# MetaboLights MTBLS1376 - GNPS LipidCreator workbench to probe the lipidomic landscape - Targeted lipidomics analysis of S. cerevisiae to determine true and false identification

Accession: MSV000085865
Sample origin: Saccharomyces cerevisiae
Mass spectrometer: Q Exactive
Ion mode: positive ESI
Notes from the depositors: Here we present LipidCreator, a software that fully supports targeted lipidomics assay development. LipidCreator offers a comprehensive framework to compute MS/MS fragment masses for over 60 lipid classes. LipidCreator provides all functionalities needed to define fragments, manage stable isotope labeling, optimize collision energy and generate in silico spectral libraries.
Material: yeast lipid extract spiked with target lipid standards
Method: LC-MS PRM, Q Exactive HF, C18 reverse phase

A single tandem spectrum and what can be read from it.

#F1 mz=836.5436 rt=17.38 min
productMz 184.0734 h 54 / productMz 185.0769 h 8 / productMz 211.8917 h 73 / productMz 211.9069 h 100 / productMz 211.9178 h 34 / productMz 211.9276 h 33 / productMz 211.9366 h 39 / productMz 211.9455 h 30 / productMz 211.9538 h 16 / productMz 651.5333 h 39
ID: [M+H]+ of PS 40:6, C46H78NO10P (rule-based lipid annotation). Sum composition; the individual chains are not resolved.
